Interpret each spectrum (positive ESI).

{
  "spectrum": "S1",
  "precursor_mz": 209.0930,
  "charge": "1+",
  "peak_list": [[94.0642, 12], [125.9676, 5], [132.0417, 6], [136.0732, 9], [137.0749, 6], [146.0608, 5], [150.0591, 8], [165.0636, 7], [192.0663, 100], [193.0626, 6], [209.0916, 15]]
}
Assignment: C10H12N2O3, seen as [M+H]+; assigned to Kynurenine, Nc1ccccc1C(=O)CC(N)C(=O)O. Estimated probability 0.92. tR 34 s.
Peaks: 94.0642 C6H8N+ loss of C4H5NO3; 146.0608 C9H8NO+ loss of CH5NO2; 192.0663 C10H10NO3+ loss of NH3; 193.0626 C9H9N2O3+ loss of CH4; 209.0916 precursor
Possible structures for C10H12N2O3 [M+H]+ (probability): Kynurenine, Nc1ccccc1C(=O)CC(N)C(=O)O, p=92%; other, p=8%

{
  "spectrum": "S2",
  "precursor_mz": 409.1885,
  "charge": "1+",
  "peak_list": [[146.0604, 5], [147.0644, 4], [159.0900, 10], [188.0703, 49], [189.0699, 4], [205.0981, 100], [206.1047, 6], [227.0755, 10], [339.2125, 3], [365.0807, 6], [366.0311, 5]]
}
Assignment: Composition C22H25N4O4+; not identified further. Estimated probability 0.99. tR 83 s.
Peaks: 146.0604 C9H8NO+; 159.0900 C10H11N2+; 188.0703 C11H10NO2+; 189.0699 C15H9+; 205.0981 C11H13N2O2+; 227.0755 C8H11N4O4+ loss of C14H14

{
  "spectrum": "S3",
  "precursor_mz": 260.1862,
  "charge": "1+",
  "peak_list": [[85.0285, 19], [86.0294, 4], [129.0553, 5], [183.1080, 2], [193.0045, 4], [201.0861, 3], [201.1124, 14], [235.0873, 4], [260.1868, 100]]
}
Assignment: Composition C13H26NO4+; not identified further. Estimated probability 0.96. tR 156 s.
Peaks: 85.0285 C4H5O2+ loss of C9H21NO2; 129.0553 C6H9O3+ loss of C7H17NO; 201.1124 C10H17O4+ loss of C3H9N; 260.1868 precursor

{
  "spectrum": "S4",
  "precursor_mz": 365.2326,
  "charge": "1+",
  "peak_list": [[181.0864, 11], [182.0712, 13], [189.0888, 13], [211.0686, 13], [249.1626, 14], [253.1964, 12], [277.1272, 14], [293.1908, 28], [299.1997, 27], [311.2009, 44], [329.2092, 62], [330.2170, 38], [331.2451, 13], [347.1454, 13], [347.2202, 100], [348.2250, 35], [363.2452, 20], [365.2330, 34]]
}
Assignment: Composition C21H33O5+; not identified further. Estimated probability 0.96. tR 179 s.
Peaks: 181.0864 C10H13O3+ loss of C11H20O2; 249.1626 C19H21+ loss of C2H12O5; 253.1964 C19H25+ loss of C2H8O5; 293.1908 C21H25O+ loss of H8O4; 299.1997 C20H27O2+ loss of CH6O3; 311.2009 C21H27O2+ loss of 3 H2O; 329.2092 C21H29O3+ loss of 2 H2O; 347.2202 C21H31O4+ loss of H2O; 365.2330 precursor
Possible structures for C21H32O5 [M+H]+ (probability): Tetrahydrocortisone, CC12CCC(O)CC1CCC1C2C(=O)CC2(C)C1CCC2(O)C(=O)CO, p=24%; 5beta-dihydrocortisol, CC12CCC(=O)CC1CCC1C2C(O)CC2(C)C1CCC2(O)C(=O)CO, p=4%; other, p=72%

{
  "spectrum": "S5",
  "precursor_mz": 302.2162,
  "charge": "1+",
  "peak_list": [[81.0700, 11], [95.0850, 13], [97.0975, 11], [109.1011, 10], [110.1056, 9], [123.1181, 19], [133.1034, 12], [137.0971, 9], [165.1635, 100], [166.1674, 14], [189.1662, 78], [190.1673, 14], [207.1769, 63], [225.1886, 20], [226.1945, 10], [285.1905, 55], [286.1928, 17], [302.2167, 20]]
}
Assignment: Composition C16H32NO2S+; not identified further. Estimated probability 0.97. tR 224 s.
Peaks: 81.0700 C6H9+; 95.0850 C7H11+; 109.1011 C8H13+ loss of C8H19NO2S; 123.1181 C9H15+ loss of C7H17NO2S; 133.1034 C7H17S+ loss of C9H15NO2; 137.0971 C9H13O+ loss of C7H19NOS; 165.1635 C12H21+ loss of C4H11NO2S; 189.1662 C11H25S+ loss of C5H7NO2; 285.1905 C16H29O2S+ loss of NH3; 302.2167 precursor

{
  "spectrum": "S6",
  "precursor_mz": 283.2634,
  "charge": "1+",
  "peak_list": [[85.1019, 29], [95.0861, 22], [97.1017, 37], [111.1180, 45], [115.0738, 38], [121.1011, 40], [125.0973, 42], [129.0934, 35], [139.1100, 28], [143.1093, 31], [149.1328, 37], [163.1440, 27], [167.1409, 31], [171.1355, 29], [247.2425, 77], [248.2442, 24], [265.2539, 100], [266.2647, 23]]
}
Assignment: Composition C18H35O2+; not identified further. Estimated probability 1.00. tR 282 s.
Peaks: 85.1019 C6H13+ loss of C12H22O2; 95.0861 C7H11+ loss of C11H24O2; 97.1017 C7H13+ loss of C11H22O2; 111.1180 C8H15+ loss of C10H20O2; 115.0738 C6H11O2+ loss of C12H24; 121.1011 C9H13+ loss of C9H22O2; 125.0973 C8H13O+ loss of C10H22O; 139.1100 C9H15O+ loss of C9H20O; 149.1328 C11H17+ loss of C7H18O2; 247.2425 C18H31+ loss of 2 H2O; 265.2539 C18H33O+ loss of H2O

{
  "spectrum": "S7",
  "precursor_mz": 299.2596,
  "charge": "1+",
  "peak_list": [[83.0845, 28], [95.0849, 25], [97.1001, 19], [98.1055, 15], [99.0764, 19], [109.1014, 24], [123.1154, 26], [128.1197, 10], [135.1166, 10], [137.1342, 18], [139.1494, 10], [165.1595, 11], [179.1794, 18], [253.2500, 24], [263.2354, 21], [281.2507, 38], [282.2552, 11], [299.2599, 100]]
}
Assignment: Best ion formula, uncertain: C18H35O3+. Estimated probability 0.82. tR 288 s.
Peaks: 83.0845 C6H11+; 95.0849 C7H11+; 97.1001 C7H13+; 109.1014 C8H13+ loss of C10H22O3; 123.1154 C9H15+ loss of C9H20O3; 135.1166 C10H15+ loss of C8H20O3; 137.1342 C10H17+ loss of C8H18O3; 139.1494 C10H19+ loss of C8H16O3; 179.1794 C13H23+ loss of C5H12O3; 253.2500 C17H33O+ loss of CH2O2; 263.2354 C18H31O+ loss of 2 H2O; 281.2507 C18H33O2+ loss of H2O; 299.2599 precursor

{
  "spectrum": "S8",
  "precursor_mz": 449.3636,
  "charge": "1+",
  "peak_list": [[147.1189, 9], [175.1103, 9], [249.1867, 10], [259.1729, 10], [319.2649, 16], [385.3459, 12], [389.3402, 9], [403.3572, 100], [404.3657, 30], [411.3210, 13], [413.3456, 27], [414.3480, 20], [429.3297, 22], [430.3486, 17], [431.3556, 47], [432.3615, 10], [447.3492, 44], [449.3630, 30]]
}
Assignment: Best ion formula, uncertain: C28H49O4+. Estimated probability 0.83. tR 321 s.
Peaks: 175.1103 C12H15O+; 249.1867 C16H25O2+; 319.2649 C21H35O2+ loss of C7H14O2; 385.3459 C27H45O+ loss of CH2O2 + H2O; 389.3402 C26H45O2+ loss of C2H4O2; 403.3572 C27H47O2+ loss of CH2O2; 413.3456 C28H45O2+ loss of 2 H2O; 431.3556 C28H47O3+ loss of H2O; 449.3630 precursor

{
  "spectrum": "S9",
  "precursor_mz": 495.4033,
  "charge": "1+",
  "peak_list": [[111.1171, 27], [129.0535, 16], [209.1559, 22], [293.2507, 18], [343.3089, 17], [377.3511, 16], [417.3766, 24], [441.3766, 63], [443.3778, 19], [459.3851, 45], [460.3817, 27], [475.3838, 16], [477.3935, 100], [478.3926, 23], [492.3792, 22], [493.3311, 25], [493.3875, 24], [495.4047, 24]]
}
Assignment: Best ion formula, uncertain: C30H55O5+. Estimated probability 0.80. tR 333 s.
Peaks: 111.1171 C8H15+; 129.0535 C6H9O3+; 209.1559 C13H21O2+; 293.2507 C19H33O2+; 417.3766 C28H49O2+ loss of C2H6O3; 441.3766 C30H49O2+ loss of 3 H2O; 443.3778 C26H51O5+ loss of C4H4; 459.3851 C30H51O3+ loss of 2 H2O; 477.3935 C30H53O4+ loss of H2O; 495.4047 precursor

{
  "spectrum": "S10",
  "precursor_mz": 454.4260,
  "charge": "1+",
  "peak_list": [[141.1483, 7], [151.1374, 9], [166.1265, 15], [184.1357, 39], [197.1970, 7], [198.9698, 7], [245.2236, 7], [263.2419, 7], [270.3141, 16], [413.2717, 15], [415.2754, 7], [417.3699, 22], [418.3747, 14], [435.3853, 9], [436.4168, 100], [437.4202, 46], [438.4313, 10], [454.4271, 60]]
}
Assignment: Composition C28H56NO3+; not identified further. Estimated probability 0.97. tR 352 s.
Peaks: 245.2236 C18H29+; 270.3141 C18H40N+ loss of C10H16O3; 436.4168 C28H54NO2+ loss of H2O; 454.4271 precursor

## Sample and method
Organism or sample type: Homo sapiens
Mass spectrometer: maXis
Study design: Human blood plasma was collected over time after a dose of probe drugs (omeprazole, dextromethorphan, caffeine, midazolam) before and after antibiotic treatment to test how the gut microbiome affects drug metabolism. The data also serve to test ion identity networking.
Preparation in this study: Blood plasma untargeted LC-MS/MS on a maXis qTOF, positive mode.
Sample metadata: clinical group: after antibiotics; method: LC-MS/MS positive mode maXis; treatment: probe drugs (omeprazole, dextromethorphan, caffeine, midazolam); time: 030 min after dosing; material: blood plasma
Project: INN - Drug Metabolism Blood
Keywords: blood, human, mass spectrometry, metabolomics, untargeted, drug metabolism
